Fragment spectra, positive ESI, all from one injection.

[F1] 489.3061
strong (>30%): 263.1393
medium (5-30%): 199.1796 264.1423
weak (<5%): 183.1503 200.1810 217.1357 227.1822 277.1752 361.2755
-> C26H41N4O5+; most likely C26H40N4O5 as [M+H]+. No structure assigned. Estimated probability 0.94. tR 222 s.
Candidates for C26H40N4O5 [M+H]+, with the chance of each: CCC(C)C(NC(=O)C(N)CC(C)C)C(=O)N1CCCC1C(=O)NC(Cc1ccccc1)C(=O)O (in silico) 0.06 | CCC(C)C(N)C(=O)NC(C(=O)N1CCCC1C(=O)NC(Cc1ccccc1)C(=O)O)C(C)CC (in silico) 0.04 | CC(C)CC(N)C(=O)NC(CC(C)C)C(=O)N1CCCC1C(=O)NC(Cc1ccccc1)C(=O)O (in silico) 0.04 | CCC(C)C(N)C(=O)NC(CC(C)C)C(=O)N1CCCC1C(=O)NC(Cc1ccccc1)C(=O)O (in silico) 0.04 | other 0.82
Fragment ions: 263.1393 C14H19N2O3+

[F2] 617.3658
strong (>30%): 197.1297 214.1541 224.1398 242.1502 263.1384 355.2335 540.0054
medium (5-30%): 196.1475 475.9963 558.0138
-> C31H49N6O7+; most likely C31H48N6O7 as [M+H]+. No structure assigned. Estimated probability 0.94. tR 229 s.
Fragment ions: 355.2335 C17H31N4O4+ | 242.1502 C11H20N3O3+ | 224.1398 C11H18N3O2+ | 197.1297 C10H17N2O2+

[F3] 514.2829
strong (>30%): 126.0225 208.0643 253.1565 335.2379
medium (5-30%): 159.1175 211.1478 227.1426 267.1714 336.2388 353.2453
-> C26H44NO7S+; most likely C26H43NO7S as [M+H]+. No structure assigned. Estimated probability 0.92. tR 234 s.
Candidates for C26H43NO7S [M+H]+, with the chance of each: 7-oxo-taurodeoxycholate, CC(CCC(=O)NCCS(=O)(=O)O)C1CCC2C3C(=O)CC4CC(O)CCC4(C)C3CC(O)C12C 0.49 | CC(CCC(=O)NCCS(=O)(=O)O)C1CCC23C4C(CC(O)C12C)C1(C)CCC(O)CC1CC43O 0.03 | other 0.48
Fragment ions: 335.2379 C24H31O+ | 227.1426 C16H19O+ | 211.1478 C16H19+ | 208.0643 C7H14NO4S+ | 159.1175 C12H15+ | 126.0225 C2H8NO3S+

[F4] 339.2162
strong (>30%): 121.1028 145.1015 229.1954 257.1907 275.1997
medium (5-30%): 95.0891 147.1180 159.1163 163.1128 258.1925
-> C19H31O5+; most likely C19H30O5 as [M+H]+. No structure assigned. Estimated probability 0.98. tR 275 s.
Fragment ions: 275.1997 C18H27O2+ (loss of CH2O2 + H2O) | 257.1907 C18H25O+ (loss of CH6O4) | 229.1954 C17H25+ | 163.1128 C11H15O+ | 159.1163 C12H15+ | 147.1180 C11H15+ | 145.1015 C11H13+

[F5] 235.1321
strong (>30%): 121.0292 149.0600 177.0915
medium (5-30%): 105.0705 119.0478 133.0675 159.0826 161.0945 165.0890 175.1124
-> Composition C14H19O3+; not identified further. Estimated probability 0.99. tR 300 s.
Fragment ions: 177.0915 C11H13O2+ (loss of C3H6O) | 175.1124 C12H15O+ (loss of C2H4O2) | 149.0600 C9H9O2+ (loss of C5H10O) | 121.0292 C7H5O2+ | 105.0705 C8H9+

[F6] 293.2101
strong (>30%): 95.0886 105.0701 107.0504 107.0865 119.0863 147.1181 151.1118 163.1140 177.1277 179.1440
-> Composition C18H29O3+; not identified further. Estimated probability 1.00. tR 317 s.
Fragment ions: 179.1440 C12H19O+ | 177.1277 C12H17O+ | 151.1118 C10H15O+ | 119.0863 C9H11+ | 107.0865 C8H11+ | 105.0701 C8H9+

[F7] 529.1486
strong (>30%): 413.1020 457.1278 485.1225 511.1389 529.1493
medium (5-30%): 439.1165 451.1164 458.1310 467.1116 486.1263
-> C30H25O9+; most likely C30H24O9 as [M+H]+. No structure assigned. Estimated probability 0.93. tR 328 s.
Candidates, with the chance of each: Chrysoaphin-sl-1, CC1OC(C)C2OC3=CC(=O)c4c(O)c5c6c7c8c9c(c(O)c1c2c9c3c47)C(=O)CC8(O)OC6C(C)OC5C as [M+H]+ 0.26 | xanthoaphin, CC1OC(C)C2OC3(O)CC(=O)c4c(O)c5c6c7c8c9c(c(O)c1c2c9c3c47)C(=O)CC8(O)OC6C(C)OC5C as [M+H-H2O]+ 0.12 | other 0.62
Fragment ions: 529.1493 precursor | 511.1389 C30H23O8+ (loss of H2O) | 485.1225 C28H21O8+ (loss of C2H4O) | 467.1116 C28H19O7+ (loss of C2H6O2) | 457.1278 C27H21O7+ (loss of C3H4O2) | 451.1164 C28H19O6+ (loss of C2H6O3) | 439.1165 C27H19O6+ (loss of C3H6O3) | 413.1020 C25H17O6+

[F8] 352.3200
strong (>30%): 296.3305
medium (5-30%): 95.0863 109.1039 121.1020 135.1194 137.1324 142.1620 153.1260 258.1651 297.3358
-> Composition C22H42NO2+; not identified further. Estimated probability 0.94. tR 426 s.
Candidates for C22H38O2 [M+NH4]+, with the chance of each: [(9E,12E)-octadeca-9,12-dienyl] 2-methylprop-2-enoate, C=C(C)C(=O)OCCCCCCCCC=CCC=CCCCCC 0.14 | CCOC(=O)CC(C)CCC1=C(C)CCC2C(C)(C)CCCC12C 0.08 | CC(=O)OCCC(C)CCC1(C)C(C)CCC2(C)C(C)=CCCC21 0.05 | other 0.73
Fragment ions: 296.3305 C20H42N+ (loss of C2O2) | 137.1324 C10H17+ | 121.1020 C9H13+ | 95.0863 C7H11+

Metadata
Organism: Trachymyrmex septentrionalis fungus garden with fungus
MS platform: maXis
Extract: dichloromethane-methanol 2:1
Material: fungus garden
Method: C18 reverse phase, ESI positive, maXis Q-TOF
Strain: JKS1884
Dataset: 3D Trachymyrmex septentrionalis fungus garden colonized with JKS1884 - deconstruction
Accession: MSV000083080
